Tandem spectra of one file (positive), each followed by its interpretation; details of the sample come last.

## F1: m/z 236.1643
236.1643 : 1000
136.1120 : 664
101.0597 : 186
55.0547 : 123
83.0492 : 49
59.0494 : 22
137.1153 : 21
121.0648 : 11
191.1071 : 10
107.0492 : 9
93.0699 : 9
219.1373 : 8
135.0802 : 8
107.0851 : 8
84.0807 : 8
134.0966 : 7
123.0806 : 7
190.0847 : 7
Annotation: The ion is C14H22NO2+. RT = 150 s.
Assigned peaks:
55.0547 = C4H7+ (C10H15NO2 lost)
83.0492 = C5H7O+ (C9H15NO lost)
101.0597 = C5H9O2+ (C9H13N lost)
136.1120 = C9H14N+ (C5H8O2 lost)
236.1643 = precursor

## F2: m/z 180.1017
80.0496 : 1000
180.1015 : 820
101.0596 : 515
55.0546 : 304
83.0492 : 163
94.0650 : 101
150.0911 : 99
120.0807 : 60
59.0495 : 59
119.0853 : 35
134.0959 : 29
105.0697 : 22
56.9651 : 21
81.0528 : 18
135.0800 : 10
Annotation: The ion is C10H14NO2+. May be an in-source fragment. RT = 142 s.
Assigned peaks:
55.0546 = C4H7+ (C6H7NO2 lost)
59.0495 = C3H7O+ (C7H7NO lost)
80.0496 = C5H6N+ (C5H8O2 lost)
83.0492 = C5H7O+ (C5H7NO lost)
94.0650 = C6H8N+ (C4H6O2 lost)
101.0596 = C5H9O2+ (C5H5N lost)
120.0807 = C8H10N+ (C2H4O2 lost)
150.0911 = C9H12NO+ (CH2O lost)
180.1015 = precursor

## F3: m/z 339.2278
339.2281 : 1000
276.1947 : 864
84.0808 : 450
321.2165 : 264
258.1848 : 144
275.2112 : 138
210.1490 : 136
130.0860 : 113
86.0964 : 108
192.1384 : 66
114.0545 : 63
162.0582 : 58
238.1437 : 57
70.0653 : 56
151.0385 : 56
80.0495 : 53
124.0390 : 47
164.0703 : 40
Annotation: Best ion formula, uncertain: C18H31N2O4+. RT = 149 s.
Assigned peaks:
70.0653 = C4H8N+
80.0495 = C5H6N+
84.0808 = C5H10N+
86.0964 = C5H12N+
114.0545 = C5H8NO2+
124.0390 = C6H6NO2+
130.0860 = C6H12NO2+
151.0385 = C8H7O3+ (C10H24N2O lost)
164.0703 = C9H10NO2+ (C9H21NO2 lost)
192.1384 = C12H18NO+ (C6H13NO3 lost)
210.1490 = C12H20NO2+ (C6H11NO2 lost)
238.1437 = C13H20NO3+ (C5H11NO lost)
258.1848 = C17H24NO+ (CH7NO3 lost)
275.2112 = C17H27N2O+ (CH2O2 + H2O lost)
276.1947 = C17H26NO2+ (CH5NO2 lost)
321.2165 = C18H29N2O3+ (H2O lost)
339.2281 = precursor
Candidates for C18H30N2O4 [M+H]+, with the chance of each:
NC(CCCCn1cccc1CCCCCCCC(=O)O)C(=O)O (in silico) 16%
other 84%

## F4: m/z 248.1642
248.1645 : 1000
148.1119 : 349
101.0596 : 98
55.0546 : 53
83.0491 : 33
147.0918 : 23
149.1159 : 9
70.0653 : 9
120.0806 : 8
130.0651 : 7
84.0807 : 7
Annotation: The ion is C15H22NO2+. RT = 146 s.
Assigned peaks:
55.0546 = C4H7+ (C11H15NO2 lost)
83.0491 = C5H7O+ (C10H15NO lost)
101.0596 = C5H9O2+ (C10H13N lost)
148.1119 = C10H14N+ (C5H8O2 lost)
248.1645 = precursor

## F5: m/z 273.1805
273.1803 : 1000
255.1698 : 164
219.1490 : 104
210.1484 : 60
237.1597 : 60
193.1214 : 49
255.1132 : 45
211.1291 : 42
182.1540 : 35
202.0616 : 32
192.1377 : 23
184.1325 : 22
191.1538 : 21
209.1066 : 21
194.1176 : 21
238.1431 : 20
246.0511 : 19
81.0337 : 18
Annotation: C13H25N2O4+; most likely C13H24N2O4 as [M+H]+. No structure assigned. RT = 146 s.
Assigned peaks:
81.0337 = C5H5O+ (C8H20N2O3 lost)
182.1540 = C11H20NO+ (C2H5NO3 lost)
184.1325 = C10H18NO2+ (C3H7NO2 lost)
191.1538 = C12H19N2+ (CH6O4 lost)
192.1377 = C12H18NO+ (CH7NO3 lost)
193.1214 = C12H17O2+ (CH8N2O2 lost)
194.1176 = C11H16NO2+ (C2H9NO2 lost)
210.1484 = C12H20NO2+ (CH5NO2 lost)
219.1490 = C13H19N2O+ (3 H2O lost)
237.1597 = C13H21N2O2+ (2 H2O lost)
238.1431 = C13H20NO3+ (H2O + NH3 lost)
255.1698 = C13H23N2O3+ (H2O lost)
273.1803 = precursor

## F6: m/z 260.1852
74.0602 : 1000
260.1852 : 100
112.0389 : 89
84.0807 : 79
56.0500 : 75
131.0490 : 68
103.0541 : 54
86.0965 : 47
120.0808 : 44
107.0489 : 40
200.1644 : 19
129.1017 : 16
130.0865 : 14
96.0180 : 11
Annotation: Best ion formula, uncertain: C13H26NO4+. RT = 148 s.
Assigned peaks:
56.0500 = C3H6N+
74.0602 = C3H8NO+ (C10H18O3 lost)
84.0807 = C5H10N+ (C8H16O4 lost)
86.0965 = C5H12N+ (C8H14O4 lost)
103.0541 = C8H7+ (C5H19NO4 lost)
112.0389 = C5H6NO2+ (C8H20O2 lost)
120.0808 = C8H10N+ (C5H16O4 lost)
131.0490 = C9H7O+ (C4H19NO3 lost)
260.1852 = precursor

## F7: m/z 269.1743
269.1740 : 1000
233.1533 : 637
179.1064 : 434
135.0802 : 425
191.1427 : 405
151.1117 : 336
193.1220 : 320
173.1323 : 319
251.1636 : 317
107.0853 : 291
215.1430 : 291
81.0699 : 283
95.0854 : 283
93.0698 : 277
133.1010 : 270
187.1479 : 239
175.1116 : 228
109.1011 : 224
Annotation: C15H25O4+; most likely C15H24O4 as [M+H]+. No structure assigned. RT = 143 s.
Assigned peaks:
81.0699 = C6H9+ (C9H16O4 lost)
93.0698 = C7H9+ (C8H16O4 lost)
95.0854 = C7H11+ (C8H14O4 lost)
107.0853 = C8H11+ (C7H14O4 lost)
109.1011 = C8H13+ (C7H12O4 lost)
133.1010 = C10H13+ (C5H12O4 lost)
135.0802 = C9H11O+ (C6H14O3 lost)
151.1117 = C10H15O+ (C5H10O3 lost)
173.1323 = C13H17+ (C2H8O4 lost)
175.1116 = C12H15O+ (C3H10O3 lost)
179.1064 = C11H15O2+ (C4H10O2 lost)
187.1479 = C14H19+ (CH6O4 lost)
191.1427 = C13H19O+ (C2H6O3 lost)
193.1220 = C12H17O2+ (C3H8O2 lost)
215.1430 = C15H19O+ (3 H2O lost)
233.1533 = C15H21O2+ (2 H2O lost)
251.1636 = C15H23O3+ (H2O lost)
269.1740 = precursor
Candidates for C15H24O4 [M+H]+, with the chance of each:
Deoxydihydro-artemisinin, CC1CCC2C(C)C(O)OC3OC4(C)CCC1C32O4 8%
CC1CCC2C(C)COC3OC4(C)CCC1C32OO4 3%
other 89%

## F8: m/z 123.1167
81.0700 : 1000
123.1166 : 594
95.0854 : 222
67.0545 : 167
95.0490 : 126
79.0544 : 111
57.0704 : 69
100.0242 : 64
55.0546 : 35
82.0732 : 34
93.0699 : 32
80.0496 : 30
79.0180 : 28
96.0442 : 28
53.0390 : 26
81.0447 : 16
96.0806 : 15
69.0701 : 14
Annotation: The ion is C9H15+. RT = 148 s.
Assigned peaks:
57.0704 = C4H9+ (C5H6 lost)
67.0545 = C5H7+ (C4H8 lost)
79.0544 = C6H7+ (C3H8 lost)
81.0700 = C6H9+ (C3H6 lost)
95.0854 = C7H11+ (C2H4 lost)
123.1166 = precursor

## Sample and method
Species: Mus musculus
MS platform: Q Exactive
Study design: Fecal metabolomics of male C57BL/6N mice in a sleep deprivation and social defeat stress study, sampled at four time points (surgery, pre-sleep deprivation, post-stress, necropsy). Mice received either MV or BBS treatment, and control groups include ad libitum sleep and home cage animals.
Run details: sleep: ad libitum; latitude and longitude as deposited: 42.06 N, 87.67 W; extract: methanol-water (1:1); time: pre sleep deprivation; material: stool; strain: C57BL/6N; method: C18 reverse phase, positive mode, Q Exactive; treatment: MV
Data set: ONR Primary - Stool
Accession: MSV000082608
